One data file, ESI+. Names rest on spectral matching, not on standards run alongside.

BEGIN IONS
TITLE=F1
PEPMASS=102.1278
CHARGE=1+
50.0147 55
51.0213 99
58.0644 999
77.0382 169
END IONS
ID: Ion C6H16N+, likely [M+H]+ of C6H15N; structure open. Class: Organonitrogen compounds. tR 192 s.
Peak assignments: m/z 58.0644 C3H8N+ loss of C3H8
Structure candidates for C6H15N [M+H]+, most likely first: Triethylamine, CCN(CC)CC (0.38); 1,3-Dimethylbutylamine, CC(C)CC(C)N (0.08); Dipropylamine, CCCNCCC (0.07); something else (0.47)

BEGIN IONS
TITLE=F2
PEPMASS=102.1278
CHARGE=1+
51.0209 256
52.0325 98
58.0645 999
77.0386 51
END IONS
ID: Ion C6H16N+, likely [M+H]+ of C6H15N; structure open. Class: Organonitrogen compounds. tR 177 s.
Peak assignments: m/z 58.0645 C3H8N+ loss of C3H8
Structure candidates for C6H15N [M+H]+, most likely first: Triethylamine, CCN(CC)CC (0.38); Dipropylamine, CCCNCCC (0.10); 1,3-Dimethylbutylamine, CC(C)CC(C)N (0.09); something else (0.43)

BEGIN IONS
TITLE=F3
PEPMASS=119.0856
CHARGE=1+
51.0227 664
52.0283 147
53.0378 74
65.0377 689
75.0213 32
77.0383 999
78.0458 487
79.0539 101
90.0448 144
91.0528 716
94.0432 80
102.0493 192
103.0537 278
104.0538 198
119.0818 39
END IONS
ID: Ion formula C9H11+; adduct and structure open. tR 169 s.
Peak assignments: m/z 51.0227 C4H3+ loss of C5H8; m/z 53.0378 C4H5+ loss of C5H6; m/z 65.0377 C5H5+ loss of C4H6; m/z 77.0383 C6H5+ loss of C3H6; m/z 79.0539 C6H7+ loss of C3H4; m/z 91.0528 C7H7+ loss of C2H4; m/z 103.0537 C8H7+ loss of CH4

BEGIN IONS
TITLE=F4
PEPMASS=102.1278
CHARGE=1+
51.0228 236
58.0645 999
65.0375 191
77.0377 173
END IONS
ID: Ion C6H16N+, likely [M+H]+ of C6H15N; structure open. Class: Organonitrogen compounds. tR 174 s.
Peak assignments: m/z 58.0645 C3H8N+ loss of C3H8
Structure candidates for C6H15N [M+H]+, most likely first: Triethylamine, CCN(CC)CC (0.35); Dipropylamine, CCCNCCC (0.09); 1,3-Dimethylbutylamine, CC(C)CC(C)N (0.09); hexylamine, CCCCCCN (0.04); something else (0.43)

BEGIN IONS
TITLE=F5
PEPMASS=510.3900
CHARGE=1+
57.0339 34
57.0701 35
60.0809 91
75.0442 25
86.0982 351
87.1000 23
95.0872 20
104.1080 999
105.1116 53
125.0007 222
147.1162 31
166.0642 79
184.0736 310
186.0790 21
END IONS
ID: C26H56NO6P, seen as [M+H]+: LPC O-18:0. (ether lysophosphatidylcholine). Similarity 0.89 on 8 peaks. tR 197 s.
Peak assignments: m/z 57.0701 C4H9+; m/z 60.0809 C3H10N+; m/z 75.0442 C3H7O2+; m/z 104.1080 C5H14NO+; m/z 125.0007 C2H6O4P+; m/z 184.0736 C5H15NO4P+

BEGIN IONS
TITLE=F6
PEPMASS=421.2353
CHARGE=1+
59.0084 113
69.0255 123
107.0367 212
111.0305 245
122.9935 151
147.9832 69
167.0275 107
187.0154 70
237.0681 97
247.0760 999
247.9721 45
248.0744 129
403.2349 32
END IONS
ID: No annotation. tR 180 s.

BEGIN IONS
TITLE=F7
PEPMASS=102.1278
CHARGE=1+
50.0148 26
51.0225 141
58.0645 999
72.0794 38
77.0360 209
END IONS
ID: Ion C6H16N+, likely [M+H]+ of C6H15N; structure open. tR 199 s.
Peak assignments: m/z 58.0645 C3H8N+ loss of C3H8
Structure candidates, most likely first: Triethylamine, CCN(CC)CC as [M+H]+ (0.40); trimethyl(propyl)azanium, CCC[N+](C)(C)C as [M]+ (0.22); N,N-dimethylbutylamine, CCCCN(C)C as [M+H]+ (0.05); diethyl(dimethyl)azanium, CC[N+](C)(C)CC as [M]+ (0.04); something else (0.29)

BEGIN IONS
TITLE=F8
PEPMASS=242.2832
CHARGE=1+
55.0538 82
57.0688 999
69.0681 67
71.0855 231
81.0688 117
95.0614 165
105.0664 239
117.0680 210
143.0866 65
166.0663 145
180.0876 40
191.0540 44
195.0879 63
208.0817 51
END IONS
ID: Ion formula C16H36N+; adduct and structure open. Class: Organonitrogen compounds. tR 194 s.
Peak assignments: m/z 55.0538 C4H7+; m/z 57.0688 C4H9+; m/z 71.0855 C5H11+

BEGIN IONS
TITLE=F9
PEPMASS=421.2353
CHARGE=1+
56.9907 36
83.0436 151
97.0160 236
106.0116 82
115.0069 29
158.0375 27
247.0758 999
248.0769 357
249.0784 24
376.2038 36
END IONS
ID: No confident match or formula. tR 181 s.

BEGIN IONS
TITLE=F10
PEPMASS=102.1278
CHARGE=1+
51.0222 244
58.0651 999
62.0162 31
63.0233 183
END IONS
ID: Ion C6H16N+, likely [M+H]+ of C6H15N; structure open. Class: Organonitrogen compounds. tR 184 s.
Peak assignments: m/z 58.0651 C3H8N+ loss of C3H8
Structure candidates for C6H15N [M+H]+, most likely first: Triethylamine, CCN(CC)CC (0.38); 1,3-Dimethylbutylamine, CC(C)CC(C)N (0.10); Dipropylamine, CCCNCCC (0.10); something else (0.42)

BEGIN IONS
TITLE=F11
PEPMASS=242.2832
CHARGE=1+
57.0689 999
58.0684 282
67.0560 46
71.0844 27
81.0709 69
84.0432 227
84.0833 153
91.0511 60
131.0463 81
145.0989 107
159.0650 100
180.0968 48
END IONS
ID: Ion formula C16H36N+; adduct and structure open. Class: Organonitrogen compounds. tR 203 s.
Peak assignments: m/z 57.0689 C4H9+

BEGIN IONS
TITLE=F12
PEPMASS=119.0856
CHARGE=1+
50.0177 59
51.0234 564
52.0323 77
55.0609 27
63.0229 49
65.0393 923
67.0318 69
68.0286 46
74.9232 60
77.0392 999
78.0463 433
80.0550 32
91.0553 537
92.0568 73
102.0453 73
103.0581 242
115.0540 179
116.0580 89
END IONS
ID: Ion formula C9H11+; adduct and structure open. tR 168 s.
Peak assignments: m/z 51.0234 C4H3+ loss of C5H8; m/z 63.0229 C5H3+ loss of C4H8; m/z 65.0393 C5H5+ loss of C4H6; m/z 77.0392 C6H5+ loss of C3H6; m/z 91.0553 C7H7+ loss of C2H4

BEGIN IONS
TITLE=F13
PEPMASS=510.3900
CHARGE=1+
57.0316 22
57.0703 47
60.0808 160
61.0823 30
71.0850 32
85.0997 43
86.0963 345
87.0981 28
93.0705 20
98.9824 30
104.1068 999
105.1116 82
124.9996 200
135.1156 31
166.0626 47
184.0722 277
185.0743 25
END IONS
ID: LPC O-18:0, C26H56NO6P, [M+H]+ (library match). Belongs to ether lysophosphatidylcholine. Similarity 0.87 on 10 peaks. tR 190 s.
Peak assignments: m/z 57.0703 C4H9+; m/z 60.0808 C3H10N+; m/z 71.0850 C5H11+; m/z 85.0997 C6H13+; m/z 86.0963 C5H12N+; m/z 104.1068 C5H14NO+; m/z 124.9996 C2H6O4P+; m/z 184.0722 C5H15NO4P+

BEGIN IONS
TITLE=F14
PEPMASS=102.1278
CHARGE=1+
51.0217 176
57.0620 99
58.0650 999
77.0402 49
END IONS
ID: Ion C6H16N+, likely [M+H]+ of C6H15N; structure open. Class: Organonitrogen compounds. tR 187 s.
Peak assignments: m/z 58.0650 C3H8N+ loss of C3H8
Structure candidates for C6H15N [M+H]+, most likely first: Triethylamine, CCN(CC)CC (0.38); 1,3-Dimethylbutylamine, CC(C)CC(C)N (0.09); Dipropylamine, CCCNCCC (0.08); something else (0.45)

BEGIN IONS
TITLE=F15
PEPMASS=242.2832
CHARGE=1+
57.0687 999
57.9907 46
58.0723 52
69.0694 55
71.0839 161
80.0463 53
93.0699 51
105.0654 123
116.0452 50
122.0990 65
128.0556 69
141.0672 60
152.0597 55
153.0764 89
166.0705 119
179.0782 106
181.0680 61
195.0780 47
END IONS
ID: Ion formula C16H36N+; adduct and structure open. tR 194 s.
Peak assignments: m/z 57.0687 C4H9+; m/z 69.0694 C5H9+

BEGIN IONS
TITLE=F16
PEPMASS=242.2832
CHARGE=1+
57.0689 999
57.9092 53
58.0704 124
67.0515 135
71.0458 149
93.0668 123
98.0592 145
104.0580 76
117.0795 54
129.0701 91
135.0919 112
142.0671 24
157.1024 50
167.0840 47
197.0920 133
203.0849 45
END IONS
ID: Ion formula C16H36N+; adduct and structure open. Class: Organonitrogen compounds. tR 204 s.
Peak assignments: m/z 57.0689 C4H9+

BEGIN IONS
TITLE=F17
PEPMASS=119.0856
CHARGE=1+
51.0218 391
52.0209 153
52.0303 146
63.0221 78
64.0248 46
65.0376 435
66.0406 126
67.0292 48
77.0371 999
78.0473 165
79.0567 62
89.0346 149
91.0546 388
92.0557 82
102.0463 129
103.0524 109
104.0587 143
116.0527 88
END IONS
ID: Ion formula C9H11+; adduct and structure open. tR 169 s.
Peak assignments: m/z 51.0218 C4H3+ loss of C5H8; m/z 63.0221 C5H3+ loss of C4H8; m/z 65.0376 C5H5+ loss of C4H6; m/z 77.0371 C6H5+ loss of C3H6; m/z 91.0546 C7H7+ loss of C2H4

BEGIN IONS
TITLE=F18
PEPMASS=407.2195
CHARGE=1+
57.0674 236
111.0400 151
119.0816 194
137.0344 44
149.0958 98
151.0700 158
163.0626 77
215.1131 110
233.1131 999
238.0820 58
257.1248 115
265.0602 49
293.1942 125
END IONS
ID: No annotation. tR 172 s.

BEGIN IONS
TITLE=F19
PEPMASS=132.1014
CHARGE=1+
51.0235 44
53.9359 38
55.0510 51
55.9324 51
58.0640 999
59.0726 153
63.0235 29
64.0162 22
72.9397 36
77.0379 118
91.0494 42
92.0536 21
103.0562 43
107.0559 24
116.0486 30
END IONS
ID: Ion formula C6H14NO2+; adduct and structure open. Class: Carboxylic acids and derivatives. tR 187 s.
Peak assignments: m/z 51.0235 C4H3+ loss of C2H11NO2; m/z 58.0640 C3H8N+ loss of C3H6O2

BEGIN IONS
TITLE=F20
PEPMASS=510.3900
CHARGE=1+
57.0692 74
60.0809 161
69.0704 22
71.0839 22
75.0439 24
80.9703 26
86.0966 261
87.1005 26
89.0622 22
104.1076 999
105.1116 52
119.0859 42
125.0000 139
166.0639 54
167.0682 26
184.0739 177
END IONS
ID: C26H56NO6P, seen as [M+H]+: LPC O-18:0. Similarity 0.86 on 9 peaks. tR 189 s.
Peak assignments: m/z 57.0692 C4H9+; m/z 60.0809 C3H10N+; m/z 75.0439 C3H7O2+; m/z 86.0966 C5H12N+; m/z 104.1076 C5H14NO+; m/z 125.0000 C2H6O4P+

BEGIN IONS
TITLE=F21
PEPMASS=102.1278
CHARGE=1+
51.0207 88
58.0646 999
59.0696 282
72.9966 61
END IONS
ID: Ion C6H16N+, likely [M+H]+ of C6H15N; structure open. Class: Organonitrogen compounds. tR 188 s.
Peak assignments: m/z 58.0646 C3H8N+ loss of C3H8
Structure candidates for C6H15N [M+H]+, most likely first: Triethylamine, CCN(CC)CC (0.38); Dipropylamine, CCCNCCC (0.09); N,N-dimethylbutylamine, CCCCN(C)C (0.08); something else (0.45)

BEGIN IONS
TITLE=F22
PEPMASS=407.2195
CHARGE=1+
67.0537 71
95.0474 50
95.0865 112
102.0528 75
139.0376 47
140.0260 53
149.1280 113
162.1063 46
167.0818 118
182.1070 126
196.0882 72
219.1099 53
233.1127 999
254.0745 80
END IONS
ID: No annotation. tR 172 s.

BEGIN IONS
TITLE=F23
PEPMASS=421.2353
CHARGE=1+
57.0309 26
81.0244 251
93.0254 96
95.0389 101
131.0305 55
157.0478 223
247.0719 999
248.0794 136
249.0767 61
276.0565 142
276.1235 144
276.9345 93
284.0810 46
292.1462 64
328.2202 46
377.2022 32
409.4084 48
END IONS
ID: Unassigned. tR 180 s.

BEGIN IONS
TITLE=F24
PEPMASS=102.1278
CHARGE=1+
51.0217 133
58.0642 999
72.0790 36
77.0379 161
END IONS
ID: Ion C6H16N+, likely [M+H]+ of C6H15N; structure open. Class: Organonitrogen compounds. tR 187 s.
Peak assignments: m/z 58.0642 C3H8N+ loss of C3H8
Structure candidates, most likely first: Triethylamine, CCN(CC)CC as [M+H]+ (0.40); trimethyl(propyl)azanium, CCC[N+](C)(C)C as [M]+ (0.22); N,N-dimethylbutylamine, CCCCN(C)C as [M+H]+ (0.05); diethyl(dimethyl)azanium, CC[N+](C)(C)CC as [M]+ (0.04); something else (0.29)

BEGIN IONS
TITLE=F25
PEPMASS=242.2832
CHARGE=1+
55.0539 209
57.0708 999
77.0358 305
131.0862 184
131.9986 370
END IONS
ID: Ion formula C16H36N+; adduct and structure open. Class: Organonitrogen compounds. tR 202 s.
Peak assignments: m/z 55.0539 C4H7+; m/z 57.0708 C4H9+

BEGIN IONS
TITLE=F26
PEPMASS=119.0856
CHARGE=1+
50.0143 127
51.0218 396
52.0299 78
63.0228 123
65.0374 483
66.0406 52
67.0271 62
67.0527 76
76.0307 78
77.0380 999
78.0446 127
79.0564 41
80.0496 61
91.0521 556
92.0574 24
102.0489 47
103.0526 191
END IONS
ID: Ion formula C9H11+; adduct and structure open. tR 168 s.
Peak assignments: m/z 51.0218 C4H3+ loss of C5H8; m/z 63.0228 C5H3+ loss of C4H8; m/z 65.0374 C5H5+ loss of C4H6; m/z 67.0527 C5H7+ loss of C4H4; m/z 77.0380 C6H5+ loss of C3H6; m/z 103.0526 C8H7+ loss of CH4

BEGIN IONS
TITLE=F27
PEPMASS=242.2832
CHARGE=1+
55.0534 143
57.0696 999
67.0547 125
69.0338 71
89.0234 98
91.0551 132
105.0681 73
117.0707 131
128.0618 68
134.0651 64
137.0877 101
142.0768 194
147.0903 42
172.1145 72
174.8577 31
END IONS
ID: Ion formula C16H36N+; adduct and structure open. Class: Organonitrogen compounds. tR 203 s.
Peak assignments: m/z 55.0534 C4H7+; m/z 57.0696 C4H9+

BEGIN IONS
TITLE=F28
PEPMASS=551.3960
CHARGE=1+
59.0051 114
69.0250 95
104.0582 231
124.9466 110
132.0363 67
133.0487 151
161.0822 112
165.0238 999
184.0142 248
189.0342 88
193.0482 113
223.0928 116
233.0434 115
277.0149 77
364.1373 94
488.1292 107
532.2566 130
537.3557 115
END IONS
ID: Unknown. tR 182 s.

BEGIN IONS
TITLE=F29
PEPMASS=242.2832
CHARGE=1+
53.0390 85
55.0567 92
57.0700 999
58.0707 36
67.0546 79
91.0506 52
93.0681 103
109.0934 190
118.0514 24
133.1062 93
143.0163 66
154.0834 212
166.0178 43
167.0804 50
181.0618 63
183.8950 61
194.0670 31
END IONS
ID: Ion formula C16H36N+; adduct and structure open. Class: Organonitrogen compounds. tR 195 s.
Peak assignments: m/z 57.0700 C4H9+

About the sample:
Source given for the study: Marine sponges, algae and tunicates
Study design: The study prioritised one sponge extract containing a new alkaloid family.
Extract: n-BuOH partition of EtOH extract
Material: marine sponge n-BuOH extract
Method: UPLC-QTOF MS/MS, Agilent 6545
Project: Marine Specimens Lab
MassIVE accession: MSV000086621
